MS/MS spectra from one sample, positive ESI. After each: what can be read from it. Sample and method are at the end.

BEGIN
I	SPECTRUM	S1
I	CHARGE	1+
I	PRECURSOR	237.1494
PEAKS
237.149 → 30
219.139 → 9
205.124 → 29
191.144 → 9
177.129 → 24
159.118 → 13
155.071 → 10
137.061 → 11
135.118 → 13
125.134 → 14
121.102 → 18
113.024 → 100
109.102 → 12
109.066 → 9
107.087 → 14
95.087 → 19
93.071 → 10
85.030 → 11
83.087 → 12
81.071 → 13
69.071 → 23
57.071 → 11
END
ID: The ion is C14H21O3+. Confidence 0.99. Elutes at 639 s.
Assigned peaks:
237.149 = C14H21O3+ precursor
219.139 = C14H19O2+ (H2O lost)
205.124 = C13H17O2+ (CH4O lost)
191.144 = C13H19O+ (CH2O2 lost)
177.129 = C12H17O+ (C2H4O2 lost)
159.118 = C12H15+ (C2H6O3 lost)
155.071 = C8H11O3+ (C6H10 lost)
137.061 = C8H9O2+ (C6H12O lost)
135.118 = C10H15+ (C4H6O3 lost)
125.134 = C9H17+ (C5H4O3 lost)
113.024 = C5H5O3+ (C9H16 lost)
109.102 = C8H13+ (C6H8O3 lost)
109.066 = C7H9O+ (C7H12O2 lost)
107.087 = C8H11+ (C6H10O3 lost)
95.087 = C7H11+ (C7H10O3 lost)
93.071 = C7H9+ (C7H12O3 lost)
85.030 = C4H5O2+ (C10H16O lost)
83.087 = C6H11+ (C8H10O3 lost)
81.071 = C6H9+ (C8H12O3 lost)
69.071 = C5H9+ (C9H12O3 lost)
57.071 = C4H9+ (C10H12O3 lost)

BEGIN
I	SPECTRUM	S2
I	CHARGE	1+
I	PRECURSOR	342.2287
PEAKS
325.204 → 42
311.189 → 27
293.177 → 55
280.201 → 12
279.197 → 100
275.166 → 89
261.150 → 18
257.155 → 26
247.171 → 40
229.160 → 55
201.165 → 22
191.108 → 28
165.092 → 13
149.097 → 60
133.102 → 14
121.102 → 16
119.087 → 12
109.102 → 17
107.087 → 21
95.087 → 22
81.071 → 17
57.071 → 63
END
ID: C18H32NO5+; most likely C18H28O5 as [M+NH4]+. No structure assigned. Confidence 0.99. Elutes at 639 s.
Assigned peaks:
325.204 = C18H29O5+ (NH3 lost)
311.189 = C17H27O5+ (CH5N lost)
293.177 = C17H25O4+ (CH7NO lost)
279.197 = C17H27O3+ (CH5NO2 lost)
275.166 = C17H23O3+ (CH9NO2 lost)
261.150 = C16H21O3+ (C2H11NO2 lost)
257.155 = C17H21O2+ (CH11NO3 lost)
247.171 = C16H23O2+ (C2H9NO3 lost)
229.160 = C16H21O+ (C2H11NO4 lost)
201.165 = C15H21+ (C3H11NO5 lost)
165.092 = C10H13O2+ (C8H19NO3 lost)
149.097 = C10H13O+ (C8H19NO4 lost)
119.087 = C9H11+
109.102 = C8H13+
107.087 = C8H11+
95.087 = C7H11+
81.071 = C6H9+
57.071 = C4H9+

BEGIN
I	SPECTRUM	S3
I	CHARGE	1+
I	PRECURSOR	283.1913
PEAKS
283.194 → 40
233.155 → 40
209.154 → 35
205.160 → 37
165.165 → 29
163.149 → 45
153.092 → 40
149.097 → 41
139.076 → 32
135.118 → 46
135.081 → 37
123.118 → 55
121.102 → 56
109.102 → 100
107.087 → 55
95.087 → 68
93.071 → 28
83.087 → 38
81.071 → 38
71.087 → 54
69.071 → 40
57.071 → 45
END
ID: The ion is C16H27O4+. Confidence 1.00. Elutes at 640 s.
Assigned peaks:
283.194 = C16H27O4+ precursor
233.155 = C15H21O2+ (CH6O2 lost)
209.154 = C13H21O2+ (C3H6O2 lost)
205.160 = C14H21O+ (C2H6O3 lost)
165.165 = C12H21+ (C4H6O4 lost)
163.149 = C12H19+ (C4H8O4 lost)
153.092 = C9H13O2+ (C7H14O2 lost)
149.097 = C10H13O+ (C6H14O3 lost)
139.076 = C8H11O2+ (C8H16O2 lost)
135.118 = C10H15+ (C6H12O4 lost)
123.118 = C9H15+ (C7H12O4 lost)
109.102 = C8H13+ (C8H14O4 lost)
107.087 = C8H11+ (C8H16O4 lost)
95.087 = C7H11+ (C9H16O4 lost)
93.071 = C7H9+ (C9H18O4 lost)
83.087 = C6H11+
81.071 = C6H9+
71.087 = C5H11+
69.071 = C5H9+
57.071 = C4H9+

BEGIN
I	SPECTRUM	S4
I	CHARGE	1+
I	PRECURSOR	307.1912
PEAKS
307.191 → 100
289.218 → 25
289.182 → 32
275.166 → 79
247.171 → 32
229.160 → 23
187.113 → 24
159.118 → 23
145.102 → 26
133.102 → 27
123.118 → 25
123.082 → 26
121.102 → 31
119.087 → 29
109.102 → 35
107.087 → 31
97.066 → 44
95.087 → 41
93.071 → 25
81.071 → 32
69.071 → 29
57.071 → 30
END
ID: The ion is C18H27O4+. May be an in-source fragment. Confidence 1.00. Elutes at 641 s.
Assigned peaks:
307.191 = C18H27O4+ precursor
289.182 = C18H25O3+ (H2O lost)
275.166 = C17H23O3+ (CH4O lost)
247.171 = C16H23O2+ (C2H4O2 lost)
229.160 = C16H21O+ (C2H6O3 lost)
187.113 = C13H15O+ (C5H12O3 lost)
159.118 = C12H15+ (C6H12O4 lost)
123.118 = C9H15+ (C9H12O4 lost)
119.087 = C9H11+ (C9H16O4 lost)
109.102 = C8H13+ (C10H14O4 lost)
107.087 = C8H11+
97.066 = C6H9O+
95.087 = C7H11+
93.071 = C7H9+
81.071 = C6H9+
69.071 = C5H9+
57.071 = C4H9+

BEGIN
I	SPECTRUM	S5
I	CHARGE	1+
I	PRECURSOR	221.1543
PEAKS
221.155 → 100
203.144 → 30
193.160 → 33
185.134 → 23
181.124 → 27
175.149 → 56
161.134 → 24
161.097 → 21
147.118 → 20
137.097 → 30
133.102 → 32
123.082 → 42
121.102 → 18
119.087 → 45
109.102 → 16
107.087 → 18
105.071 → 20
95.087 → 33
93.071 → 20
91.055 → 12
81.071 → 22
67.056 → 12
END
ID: The ion is C14H21O2+. Confidence 1.00. Elutes at 641 s.
Assigned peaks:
221.155 = C14H21O2+ precursor
203.144 = C14H19O+ (H2O lost)
193.160 = C13H21O+ (CO lost)
185.134 = C14H17+ (2 H2O lost)
181.124 = C11H17O2+ (C3H4 lost)
175.149 = C13H19+ (CH2O2 lost)
161.134 = C12H17+ (C2H4O2 lost)
161.097 = C11H13O+ (C3H8O lost)
147.118 = C11H15+ (C3H6O2 lost)
137.097 = C9H13O+ (C5H8O lost)
119.087 = C9H11+ (C5H10O2 lost)
109.102 = C8H13+ (C6H8O2 lost)
107.087 = C8H11+ (C6H10O2 lost)
105.071 = C8H9+ (C6H12O2 lost)
95.087 = C7H11+ (C7H10O2 lost)
93.071 = C7H9+ (C7H12O2 lost)
91.055 = C7H7+ (C7H14O2 lost)
81.071 = C6H9+ (C8H12O2 lost)
67.056 = C5H7+ (C9H14O2 lost)

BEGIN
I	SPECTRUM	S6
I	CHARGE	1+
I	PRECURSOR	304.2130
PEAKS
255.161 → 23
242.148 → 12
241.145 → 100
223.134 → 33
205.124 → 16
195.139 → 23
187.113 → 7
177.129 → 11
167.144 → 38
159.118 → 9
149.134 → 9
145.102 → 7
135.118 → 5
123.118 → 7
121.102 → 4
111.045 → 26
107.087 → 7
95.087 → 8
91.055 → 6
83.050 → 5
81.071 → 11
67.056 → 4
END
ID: C15H30NO5+; most likely C15H26O5 as [M+NH4]+. No structure assigned. Confidence 0.97. Elutes at 642 s.
Assigned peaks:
255.161 = C14H23O4+ (CH7NO lost)
241.145 = C13H21O4+ (C2H9NO lost)
223.134 = C13H19O3+ (C2H11NO2 lost)
205.124 = C13H17O2+ (C2H13NO3 lost)
195.139 = C12H19O2+ (C3H11NO3 lost)
187.113 = C13H15O+ (C2H15NO4 lost)
177.129 = C12H17O+ (C3H13NO4 lost)
167.144 = C11H19O+ (C4H11NO4 lost)
159.118 = C12H15+ (C3H15NO5 lost)
149.134 = C11H17+ (C4H13NO5 lost)
135.118 = C10H15+ (C5H15NO5 lost)
123.118 = C9H15+ (C6H15NO5 lost)
111.045 = C6H7O2+ (C9H23NO3 lost)
107.087 = C8H11+ (C7H19NO5 lost)
95.087 = C7H11+
91.055 = C7H7+
83.050 = C5H7O+
81.071 = C6H9+
67.056 = C5H7+

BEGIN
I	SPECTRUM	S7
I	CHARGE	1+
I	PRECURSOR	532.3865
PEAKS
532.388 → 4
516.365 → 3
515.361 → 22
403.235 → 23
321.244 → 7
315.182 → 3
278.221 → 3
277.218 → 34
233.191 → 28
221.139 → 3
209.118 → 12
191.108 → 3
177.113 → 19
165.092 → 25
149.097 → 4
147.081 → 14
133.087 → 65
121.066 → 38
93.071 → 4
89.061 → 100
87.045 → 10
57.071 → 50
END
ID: C28H54NO8+; most likely C28H50O8 as [M+NH4]+. No structure assigned. Class: Benzene and substituted derivatives. Confidence 0.97. Elutes at 643 s.
Assigned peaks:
532.388 = C28H54NO8+ precursor
515.361 = C28H51O8+ (NH3 lost)
403.235 = C20H35O8+ (C8H19N lost)
277.218 = C18H29O2+
233.191 = C16H25O+
209.118 = C12H17O3+
165.092 = C10H13O2+
149.097 = C10H13O+
147.081 = C10H11O+
121.066 = C8H9O+
93.071 = C7H9+
87.045 = C4H7O2+
57.071 = C4H9+
Candidates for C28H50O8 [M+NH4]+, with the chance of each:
CC(C)(C)CC(C)(C)c1ccc(OCCOCCOCCOCCOCCOCCOCCO)cc1 (0.58)
something else (0.42)

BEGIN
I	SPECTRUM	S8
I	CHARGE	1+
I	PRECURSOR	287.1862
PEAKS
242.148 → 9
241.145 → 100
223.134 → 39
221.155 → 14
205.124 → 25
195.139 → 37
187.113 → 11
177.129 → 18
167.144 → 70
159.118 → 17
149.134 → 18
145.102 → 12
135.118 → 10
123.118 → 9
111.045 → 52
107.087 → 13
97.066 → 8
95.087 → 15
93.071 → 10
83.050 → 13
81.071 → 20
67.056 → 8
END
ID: C15H27O5+; most likely C15H26O5 as [M+H]+. No structure assigned. Confidence 0.99. Elutes at 643 s.
Assigned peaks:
241.145 = C13H21O4+ (C2H6O lost)
223.134 = C13H19O3+ (C2H8O2 lost)
221.155 = C14H21O2+ (CH6O3 lost)
205.124 = C13H17O2+ (C2H10O3 lost)
195.139 = C12H19O2+ (C3H8O3 lost)
187.113 = C13H15O+ (C2H12O4 lost)
177.129 = C12H17O+ (C3H10O4 lost)
167.144 = C11H19O+ (C4H8O4 lost)
159.118 = C12H15+ (C3H12O5 lost)
149.134 = C11H17+ (C4H10O5 lost)
135.118 = C10H15+ (C5H12O5 lost)
123.118 = C9H15+ (C6H12O5 lost)
111.045 = C6H7O2+ (C9H20O3 lost)
107.087 = C8H11+ (C7H16O5 lost)
97.066 = C6H9O+ (C9H18O4 lost)
95.087 = C7H11+ (C8H16O5 lost)
93.071 = C7H9+ (C8H18O5 lost)
83.050 = C5H7O+
81.071 = C6H9+
67.056 = C5H7+

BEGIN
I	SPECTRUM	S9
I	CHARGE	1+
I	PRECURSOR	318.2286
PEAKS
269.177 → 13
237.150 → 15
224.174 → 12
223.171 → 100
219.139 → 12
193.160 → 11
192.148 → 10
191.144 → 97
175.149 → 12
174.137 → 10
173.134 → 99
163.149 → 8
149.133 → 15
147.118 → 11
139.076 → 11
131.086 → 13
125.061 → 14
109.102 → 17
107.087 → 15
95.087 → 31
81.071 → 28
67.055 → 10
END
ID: C16H32NO5+; most likely C16H28O5 as [M+NH4]+. No structure assigned. Confidence 0.98. Elutes at 643 s.
Assigned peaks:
269.177 = C15H25O4+ (CH7NO lost)
237.150 = C14H21O3+ (C2H11NO2 lost)
223.171 = C14H23O2+ (C2H9NO3 lost)
219.139 = C14H19O2+ (C2H13NO3 lost)
193.160 = C13H21O+ (C3H11NO4 lost)
191.144 = C13H19O+ (C3H13NO4 lost)
175.149 = C13H19+ (C3H13NO5 lost)
173.134 = C13H17+ (C3H15NO5 lost)
163.149 = C12H19+ (C4H13NO5 lost)
149.133 = C11H17+ (C5H15NO5 lost)
147.118 = C11H15+ (C5H17NO5 lost)
139.076 = C8H11O2+ (C8H21NO3 lost)
131.086 = C10H11+ (C6H21NO5 lost)
125.061 = C7H9O2+ (C9H23NO3 lost)
109.102 = C8H13+
107.087 = C8H11+
95.087 = C7H11+
81.071 = C6H9+
67.055 = C5H7+

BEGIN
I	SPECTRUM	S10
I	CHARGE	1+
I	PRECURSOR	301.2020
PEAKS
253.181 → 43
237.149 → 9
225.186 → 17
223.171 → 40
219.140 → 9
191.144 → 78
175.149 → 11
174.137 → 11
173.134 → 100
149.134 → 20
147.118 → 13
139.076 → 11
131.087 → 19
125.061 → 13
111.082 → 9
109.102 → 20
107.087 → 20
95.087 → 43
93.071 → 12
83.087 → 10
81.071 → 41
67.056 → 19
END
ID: C16H29O5+; most likely C16H28O5 as [M+H]+. No structure assigned. Confidence 0.95. Elutes at 644 s.
Assigned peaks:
253.181 = C15H25O3+ (CH4O2 lost)
237.149 = C14H21O3+ (C2H8O2 lost)
225.186 = C14H25O2+ (C2H4O3 lost)
223.171 = C14H23O2+ (C2H6O3 lost)
219.140 = C14H19O2+ (C2H10O3 lost)
191.144 = C13H19O+ (C3H10O4 lost)
175.149 = C13H19+ (C3H10O5 lost)
173.134 = C13H17+ (C3H12O5 lost)
149.134 = C11H17+ (C5H12O5 lost)
147.118 = C11H15+ (C5H14O5 lost)
139.076 = C8H11O2+ (C8H18O3 lost)
131.087 = C10H11+ (C6H18O5 lost)
125.061 = C7H9O2+ (C9H20O3 lost)
111.082 = C7H11O+ (C9H18O4 lost)
109.102 = C8H13+ (C8H16O5 lost)
107.087 = C8H11+ (C8H18O5 lost)
95.087 = C7H11+
93.071 = C7H9+
83.087 = C6H11+
81.071 = C6H9+
67.056 = C5H7+

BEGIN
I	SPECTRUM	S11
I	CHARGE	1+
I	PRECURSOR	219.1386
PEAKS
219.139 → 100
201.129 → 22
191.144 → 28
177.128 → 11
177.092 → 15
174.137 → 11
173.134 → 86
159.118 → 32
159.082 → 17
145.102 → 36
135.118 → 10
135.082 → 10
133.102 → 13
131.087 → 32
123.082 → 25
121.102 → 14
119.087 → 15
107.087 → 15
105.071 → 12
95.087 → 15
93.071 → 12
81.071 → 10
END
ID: The ion is C14H19O2+. Confidence 1.00. Elutes at 644 s.
Assigned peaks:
219.139 = C14H19O2+ precursor
201.129 = C14H17O+ (H2O lost)
191.144 = C13H19O+ (CO lost)
177.128 = C12H17O+ (C2H2O lost)
177.092 = C11H13O2+ (C3H6 lost)
173.134 = C13H17+ (CH2O2 lost)
159.118 = C12H15+ (C2H4O2 lost)
159.082 = C11H11O+ (C3H8O lost)
135.118 = C10H15+ (C4H4O2 lost)
131.087 = C10H11+ (C4H8O2 lost)
119.087 = C9H11+ (C5H8O2 lost)
107.087 = C8H11+ (C6H8O2 lost)
105.071 = C8H9+ (C6H10O2 lost)
95.087 = C7H11+ (C7H8O2 lost)
93.071 = C7H9+ (C7H10O2 lost)
81.071 = C6H9+ (C8H10O2 lost)

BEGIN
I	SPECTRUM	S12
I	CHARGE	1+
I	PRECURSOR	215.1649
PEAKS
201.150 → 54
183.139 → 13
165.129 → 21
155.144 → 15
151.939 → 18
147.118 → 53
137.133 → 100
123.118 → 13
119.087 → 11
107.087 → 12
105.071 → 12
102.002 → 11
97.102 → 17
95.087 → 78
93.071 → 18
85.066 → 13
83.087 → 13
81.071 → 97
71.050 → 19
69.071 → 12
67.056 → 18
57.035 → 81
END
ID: C12H23O3+; most likely C12H22O3 as [M+H]+. No structure assigned. Confidence 0.98. Elutes at 645 s.
Assigned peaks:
201.150 = C11H21O3+ (CH2 lost)
183.139 = C11H19O2+ (CH4O lost)
165.129 = C11H17O+ (CH6O2 lost)
155.144 = C10H19O+ (C2H4O2 lost)
147.118 = C11H15+ (CH8O3 lost)
137.133 = C10H17+ (C2H6O3 lost)
123.118 = C9H15+ (C3H8O3 lost)
119.087 = C9H11+ (C3H12O3 lost)
107.087 = C8H11+ (C4H12O3 lost)
105.071 = C8H9+ (C4H14O3 lost)
97.102 = C7H13+ (C5H10O3 lost)
95.087 = C7H11+ (C5H12O3 lost)
93.071 = C7H9+ (C5H14O3 lost)
85.066 = C5H9O+ (C7H14O2 lost)
83.087 = C6H11+ (C6H12O3 lost)
81.071 = C6H9+ (C6H14O3 lost)
71.050 = C4H7O+ (C8H16O2 lost)
69.071 = C5H9+ (C7H14O3 lost)
67.056 = C5H7+ (C7H16O3 lost)
57.035 = C3H5O+ (C9H18O2 lost)

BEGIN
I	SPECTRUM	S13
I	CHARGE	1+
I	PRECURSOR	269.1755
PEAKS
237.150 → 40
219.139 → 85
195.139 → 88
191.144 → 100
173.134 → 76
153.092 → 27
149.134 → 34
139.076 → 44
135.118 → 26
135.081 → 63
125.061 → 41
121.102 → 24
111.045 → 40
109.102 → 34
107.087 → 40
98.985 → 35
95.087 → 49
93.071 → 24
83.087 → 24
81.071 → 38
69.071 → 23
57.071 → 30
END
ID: The ion is C15H25O4+. Confidence 1.00. Elutes at 645 s.
Assigned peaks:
237.150 = C14H21O3+ (CH4O lost)
219.139 = C14H19O2+ (CH6O2 lost)
195.139 = C12H19O2+ (C3H6O2 lost)
191.144 = C13H19O+ (C2H6O3 lost)
173.134 = C13H17+ (C2H8O4 lost)
153.092 = C9H13O2+ (C6H12O2 lost)
149.134 = C11H17+ (C4H8O4 lost)
139.076 = C8H11O2+ (C7H14O2 lost)
135.118 = C10H15+ (C5H10O4 lost)
125.061 = C7H9O2+ (C8H16O2 lost)
111.045 = C6H7O2+ (C9H18O2 lost)
109.102 = C8H13+ (C7H12O4 lost)
107.087 = C8H11+ (C7H14O4 lost)
95.087 = C7H11+ (C8H14O4 lost)
93.071 = C7H9+ (C8H16O4 lost)
83.087 = C6H11+ (C9H14O4 lost)
81.071 = C6H9+ (C9H16O4 lost)
69.071 = C5H9+
57.071 = C4H9+

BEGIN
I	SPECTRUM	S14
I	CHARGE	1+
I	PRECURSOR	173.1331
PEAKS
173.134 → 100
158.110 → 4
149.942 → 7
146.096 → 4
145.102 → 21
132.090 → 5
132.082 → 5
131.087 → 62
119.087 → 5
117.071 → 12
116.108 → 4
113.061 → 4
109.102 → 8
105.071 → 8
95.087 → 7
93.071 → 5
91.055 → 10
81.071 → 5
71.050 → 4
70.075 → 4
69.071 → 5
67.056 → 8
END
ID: The ion is C13H17+. Confidence 0.99. Elutes at 645 s.
Assigned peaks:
173.134 = C13H17+ precursor
131.087 = C10H11+ (C3H6 lost)
119.087 = C9H11+ (C4H6 lost)
117.071 = C9H9+ (C4H8 lost)
109.102 = C8H13+ (C5H4 lost)
105.071 = C8H9+ (C5H8 lost)
95.087 = C7H11+ (C6H6 lost)
93.071 = C7H9+ (C6H8 lost)
91.055 = C7H7+ (C6H10 lost)
81.071 = C6H9+ (C7H8 lost)
69.071 = C5H9+ (C8H8 lost)
67.056 = C5H7+ (C8H10 lost)

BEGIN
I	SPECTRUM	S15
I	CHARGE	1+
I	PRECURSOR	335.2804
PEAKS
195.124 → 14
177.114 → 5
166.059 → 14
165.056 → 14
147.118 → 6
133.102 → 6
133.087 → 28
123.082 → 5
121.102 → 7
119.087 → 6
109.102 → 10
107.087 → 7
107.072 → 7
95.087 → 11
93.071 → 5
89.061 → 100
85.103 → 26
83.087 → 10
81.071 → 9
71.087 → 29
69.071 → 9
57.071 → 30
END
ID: C18H39O5+; most likely C18H38O5 as [M+H]+. No structure assigned. Class: Organooxygen compounds. Confidence 0.97. Elutes at 650 s.
Assigned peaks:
195.124 = C8H19O5+ (C10H20 lost)
147.118 = C11H15+ (C7H24O5 lost)
119.087 = C9H11+
109.102 = C8H13+
107.087 = C8H11+
107.072 = C4H11O3+
95.087 = C7H11+
93.071 = C7H9+
85.103 = C6H13+
83.087 = C6H11+
81.071 = C6H9+
71.087 = C5H11+
69.071 = C5H9+
57.071 = C4H9+
Candidates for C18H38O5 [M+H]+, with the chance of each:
2-[2-[2-(2-decoxyethoxy)ethoxy]ethoxy]ethanol, CCCCCCCCCCOCCOCCOCCOCCO (0.41)
something else (0.59)

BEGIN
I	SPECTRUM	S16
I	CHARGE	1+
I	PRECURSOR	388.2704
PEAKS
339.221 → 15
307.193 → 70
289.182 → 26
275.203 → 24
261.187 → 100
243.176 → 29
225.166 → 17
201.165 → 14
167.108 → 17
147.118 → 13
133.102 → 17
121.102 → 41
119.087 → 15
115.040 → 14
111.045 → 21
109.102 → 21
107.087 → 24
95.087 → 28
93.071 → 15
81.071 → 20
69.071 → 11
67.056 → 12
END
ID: C20H38NO6+; most likely C20H34O6 as [M+NH4]+. No structure assigned. Confidence 0.96. Elutes at 650 s.
Assigned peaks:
339.221 = C19H31O5+ (CH7NO lost)
307.193 = C18H27O4+ (C2H11NO2 lost)
289.182 = C18H25O3+ (C2H13NO3 lost)
275.203 = C18H27O2+ (C2H11NO4 lost)
261.187 = C17H25O2+ (C3H13NO4 lost)
243.176 = C17H23O+ (C3H15NO5 lost)
225.166 = C17H21+ (C3H17NO6 lost)
201.165 = C15H21+ (C5H17NO6 lost)
167.108 = C10H15O2+
147.118 = C11H15+
119.087 = C9H11+
115.040 = C5H7O3+
111.045 = C6H7O2+
109.102 = C8H13+
107.087 = C8H11+
95.087 = C7H11+
93.071 = C7H9+
81.071 = C6H9+
69.071 = C5H9+
67.056 = C5H7+

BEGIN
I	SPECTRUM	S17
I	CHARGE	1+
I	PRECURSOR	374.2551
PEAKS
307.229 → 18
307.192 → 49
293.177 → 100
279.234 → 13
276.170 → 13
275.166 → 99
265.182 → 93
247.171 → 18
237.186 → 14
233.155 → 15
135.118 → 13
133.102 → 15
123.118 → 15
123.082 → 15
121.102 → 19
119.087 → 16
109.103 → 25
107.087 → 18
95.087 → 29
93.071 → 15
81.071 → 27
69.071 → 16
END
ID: C19H36NO6+; most likely C19H32O6 as [M+NH4]+. No structure assigned. Confidence 0.97. Elutes at 653 s.
Assigned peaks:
307.192 = C18H27O4+ (CH9NO2 lost)
293.177 = C17H25O4+ (C2H11NO2 lost)
279.234 = C18H31O2+ (CH5NO4 lost)
275.166 = C17H23O3+ (C2H13NO3 lost)
265.182 = C16H25O3+ (C3H11NO3 lost)
247.171 = C16H23O2+ (C3H13NO4 lost)
237.186 = C15H25O2+ (C4H11NO4 lost)
135.118 = C10H15+
123.118 = C9H15+
119.087 = C9H11+
109.103 = C8H13+
107.087 = C8H11+
95.087 = C7H11+
93.071 = C7H9+
81.071 = C6H9+
69.071 = C5H9+

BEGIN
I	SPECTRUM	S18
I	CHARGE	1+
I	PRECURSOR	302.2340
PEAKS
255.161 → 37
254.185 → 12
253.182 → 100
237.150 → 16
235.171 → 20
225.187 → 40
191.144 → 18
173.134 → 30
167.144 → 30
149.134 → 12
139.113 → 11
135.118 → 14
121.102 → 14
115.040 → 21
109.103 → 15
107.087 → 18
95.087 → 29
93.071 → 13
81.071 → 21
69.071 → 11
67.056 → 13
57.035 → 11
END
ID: C16H32NO4+; most likely C16H28O4 as [M+NH4]+. No structure assigned. Confidence 0.99. Elutes at 654 s.
Assigned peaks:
253.182 = C15H25O3+ (CH7NO lost)
235.171 = C15H23O2+ (CH9NO2 lost)
225.187 = C14H25O2+ (C2H7NO2 lost)
191.144 = C13H19O+ (C3H13NO3 lost)
173.134 = C13H17+ (C3H15NO4 lost)
167.144 = C11H19O+ (C5H13NO3 lost)
149.134 = C11H17+ (C5H15NO4 lost)
139.113 = C9H15O+ (C7H17NO3 lost)
135.118 = C10H15+ (C6H17NO4 lost)
115.040 = C5H7O3+ (C11H25NO lost)
109.103 = C8H13+ (C8H19NO4 lost)
107.087 = C8H11+ (C8H21NO4 lost)
95.087 = C7H11+
93.071 = C7H9+
81.071 = C6H9+
69.071 = C5H9+
67.056 = C5H7+
57.035 = C3H5O+

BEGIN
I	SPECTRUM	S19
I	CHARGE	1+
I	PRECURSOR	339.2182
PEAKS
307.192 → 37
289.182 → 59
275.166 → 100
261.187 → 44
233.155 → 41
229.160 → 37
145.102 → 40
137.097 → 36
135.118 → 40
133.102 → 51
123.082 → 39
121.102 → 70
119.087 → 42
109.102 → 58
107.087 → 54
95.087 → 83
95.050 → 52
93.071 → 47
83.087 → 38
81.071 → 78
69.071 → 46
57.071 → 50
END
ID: The ion is C19H31O5+. Confidence 1.00. Elutes at 655 s.
Assigned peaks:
307.192 = C18H27O4+ (CH4O lost)
289.182 = C18H25O3+ (CH6O2 lost)
275.166 = C17H23O3+ (C2H8O2 lost)
261.187 = C17H25O2+ (C2H6O3 lost)
233.155 = C15H21O2+ (C4H10O3 lost)
229.160 = C16H21O+ (C3H10O4 lost)
137.097 = C9H13O+
135.118 = C10H15+
119.087 = C9H11+
109.102 = C8H13+
107.087 = C8H11+
95.087 = C7H11+
95.050 = C6H7O+
93.071 = C7H9+
83.087 = C6H11+
81.071 = C6H9+
69.071 = C5H9+
57.071 = C4H9+

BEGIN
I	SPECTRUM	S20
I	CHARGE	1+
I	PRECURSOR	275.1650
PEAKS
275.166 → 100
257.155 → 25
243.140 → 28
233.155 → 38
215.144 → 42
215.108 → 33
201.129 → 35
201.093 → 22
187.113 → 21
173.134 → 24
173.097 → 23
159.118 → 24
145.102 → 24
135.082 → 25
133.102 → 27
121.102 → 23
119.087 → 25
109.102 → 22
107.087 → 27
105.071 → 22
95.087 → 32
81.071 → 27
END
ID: The ion is C17H23O3+. Confidence 1.00. Elutes at 657 s.
Assigned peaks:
275.166 = C17H23O3+ precursor
257.155 = C17H21O2+ (H2O lost)
243.140 = C16H19O2+ (CH4O lost)
233.155 = C15H21O2+ (C2H2O lost)
215.144 = C15H19O+ (C2H4O2 lost)
215.108 = C14H15O2+ (C3H8O lost)
201.129 = C14H17O+ (C3H6O2 lost)
201.093 = C13H13O2+ (C4H10O lost)
187.113 = C13H15O+ (C4H8O2 lost)
173.134 = C13H17+ (C4H6O3 lost)
173.097 = C12H13O+ (C5H10O2 lost)
159.118 = C12H15+ (C5H8O3 lost)
119.087 = C9H11+ (C8H12O3 lost)
109.102 = C8H13+ (C9H10O3 lost)
107.087 = C8H11+ (C9H12O3 lost)
105.071 = C8H9+ (C9H14O3 lost)
95.087 = C7H11+ (C10H12O3 lost)
81.071 = C6H9+ (C11H14O3 lost)

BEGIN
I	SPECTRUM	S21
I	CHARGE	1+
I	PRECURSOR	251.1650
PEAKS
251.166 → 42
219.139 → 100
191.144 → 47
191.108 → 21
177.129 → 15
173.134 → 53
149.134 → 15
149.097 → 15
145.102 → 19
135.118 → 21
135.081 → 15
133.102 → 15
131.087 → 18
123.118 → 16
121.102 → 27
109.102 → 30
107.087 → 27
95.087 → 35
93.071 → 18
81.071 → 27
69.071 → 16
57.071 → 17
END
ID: C15H23O3+; most likely C15H22O3 as [M+H]+. No structure assigned. Confidence 0.95. Elutes at 657 s.
Assigned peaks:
251.166 = C15H23O3+ precursor
219.139 = C14H19O2+ (CH4O lost)
191.144 = C13H19O+ (C2H4O2 lost)
191.108 = C12H15O2+ (C3H8O lost)
177.129 = C12H17O+ (C3H6O2 lost)
173.134 = C13H17+ (C2H6O3 lost)
149.134 = C11H17+ (C4H6O3 lost)
149.097 = C10H13O+ (C5H10O2 lost)
135.118 = C10H15+ (C5H8O3 lost)
131.087 = C10H11+ (C5H12O3 lost)
123.118 = C9H15+ (C6H8O3 lost)
109.102 = C8H13+ (C7H10O3 lost)
107.087 = C8H11+ (C7H12O3 lost)
95.087 = C7H11+ (C8H12O3 lost)
93.071 = C7H9+ (C8H14O3 lost)
81.071 = C6H9+ (C9H14O3 lost)
69.071 = C5H9+ (C10H14O3 lost)
57.071 = C4H9+ (C11H14O3 lost)

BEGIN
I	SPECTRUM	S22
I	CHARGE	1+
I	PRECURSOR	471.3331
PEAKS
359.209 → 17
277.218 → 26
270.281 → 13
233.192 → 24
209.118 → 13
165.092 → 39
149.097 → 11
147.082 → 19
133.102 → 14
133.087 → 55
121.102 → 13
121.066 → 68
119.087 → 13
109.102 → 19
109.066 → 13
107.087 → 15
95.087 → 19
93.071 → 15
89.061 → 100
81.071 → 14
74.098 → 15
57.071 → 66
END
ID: C26H47O7+; most likely C26H46O7 as [M+H]+. No structure assigned. Confidence 0.98. Elutes at 658 s.
Assigned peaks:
359.209 = C18H31O7+ (C8H16 lost)
277.218 = C18H29O2+ (C8H18O5 lost)
233.192 = C16H25O+
209.118 = C12H17O3+
165.092 = C10H13O2+
149.097 = C10H13O+
147.082 = C10H11O+
121.066 = C8H9O+
119.087 = C9H11+
109.102 = C8H13+
109.066 = C7H9O+
107.087 = C8H11+
95.087 = C7H11+
93.071 = C7H9+
81.071 = C6H9+
57.071 = C4H9+
Candidates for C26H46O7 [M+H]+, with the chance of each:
CC(C)(C)CC(C)(C)c1ccc(OCCOCCOCCOCCOCCOCCO)cc1 (0.47)
CCCCCCCCc1ccc(OCCOCCOCCOCCOCCOCCO)cc1 (0.04)
something else (0.49)

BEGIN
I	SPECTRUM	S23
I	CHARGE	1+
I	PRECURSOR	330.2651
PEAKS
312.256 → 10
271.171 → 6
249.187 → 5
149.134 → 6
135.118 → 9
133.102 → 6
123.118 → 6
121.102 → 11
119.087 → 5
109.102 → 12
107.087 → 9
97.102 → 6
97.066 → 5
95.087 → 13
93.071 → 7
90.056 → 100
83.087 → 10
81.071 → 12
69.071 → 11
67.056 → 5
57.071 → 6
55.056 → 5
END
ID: The ion is C18H36NO4+. Confidence 0.98. Elutes at 660 s.
Assigned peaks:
312.256 = C18H34NO3+ (H2O lost)
249.187 = C16H25O2+ (C2H11NO2 lost)
149.134 = C11H17+ (C7H19NO4 lost)
135.118 = C10H15+ (C8H21NO4 lost)
123.118 = C9H15+
119.087 = C9H11+
109.102 = C8H13+
107.087 = C8H11+
97.102 = C7H13+
97.066 = C6H9O+
95.087 = C7H11+
93.071 = C7H9+
90.056 = C3H8NO2+
83.087 = C6H11+
81.071 = C6H9+
69.071 = C5H9+
67.056 = C5H7+
57.071 = C4H9+
55.056 = C4H7+

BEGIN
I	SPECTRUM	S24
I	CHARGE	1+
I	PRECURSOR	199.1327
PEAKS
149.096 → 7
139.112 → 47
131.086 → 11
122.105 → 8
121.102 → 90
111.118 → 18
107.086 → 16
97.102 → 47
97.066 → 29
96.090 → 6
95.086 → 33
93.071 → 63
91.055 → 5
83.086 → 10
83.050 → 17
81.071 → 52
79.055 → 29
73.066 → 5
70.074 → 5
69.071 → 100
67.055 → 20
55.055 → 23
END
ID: The ion is C11H19O3+. Confidence 1.00. Elutes at 664 s.
Assigned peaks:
149.096 = C10H13O+ (CH6O2 lost)
139.112 = C9H15O+ (C2H4O2 lost)
131.086 = C10H11+ (CH8O3 lost)
111.118 = C8H15+ (C3H4O3 lost)
107.086 = C8H11+ (C3H8O3 lost)
97.102 = C7H13+ (C4H6O3 lost)
97.066 = C6H9O+ (C5H10O2 lost)
95.086 = C7H11+ (C4H8O3 lost)
93.071 = C7H9+ (C4H10O3 lost)
91.055 = C7H7+ (C4H12O3 lost)
83.086 = C6H11+ (C5H8O3 lost)
83.050 = C5H7O+ (C6H12O2 lost)
81.071 = C6H9+ (C5H10O3 lost)
79.055 = C6H7+ (C5H12O3 lost)
73.066 = C4H9O+ (C7H10O2 lost)
69.071 = C5H9+ (C6H10O3 lost)
67.055 = C5H7+ (C6H12O3 lost)
55.055 = C4H7+ (C7H12O3 lost)

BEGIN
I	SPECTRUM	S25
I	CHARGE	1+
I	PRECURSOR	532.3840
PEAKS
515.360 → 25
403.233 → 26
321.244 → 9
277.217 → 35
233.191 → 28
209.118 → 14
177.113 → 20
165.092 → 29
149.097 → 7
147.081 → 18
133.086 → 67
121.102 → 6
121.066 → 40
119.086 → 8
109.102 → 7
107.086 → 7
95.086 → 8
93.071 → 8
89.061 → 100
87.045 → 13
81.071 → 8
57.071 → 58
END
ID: C28H54NO8+; most likely C28H50O8 as [M+NH4]+. No structure assigned. Class: Benzene and substituted derivatives. Confidence 0.95. Elutes at 665 s.
Assigned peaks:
515.360 = C28H51O8+ (NH3 lost)
277.217 = C18H29O2+
233.191 = C16H25O+
165.092 = C10H13O2+
149.097 = C10H13O+
147.081 = C10H11O+
121.066 = C8H9O+
119.086 = C9H11+
109.102 = C8H13+
107.086 = C8H11+
95.086 = C7H11+
93.071 = C7H9+
87.045 = C4H7O2+
81.071 = C6H9+
57.071 = C4H9+
Candidates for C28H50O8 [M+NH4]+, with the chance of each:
CC(C)(C)CC(C)(C)c1ccc(OCCOCCOCCOCCOCCOCCOCCO)cc1 (0.57)
something else (0.43)

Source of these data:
Listed for the study as a whole: Synechococcus, environmental samples
Acquired on: Q Exactive
Method: Pos mode, MS2
Material: marine DOM
Study: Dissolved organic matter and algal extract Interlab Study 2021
Tags: Marine water, Phytoplankton
Accession: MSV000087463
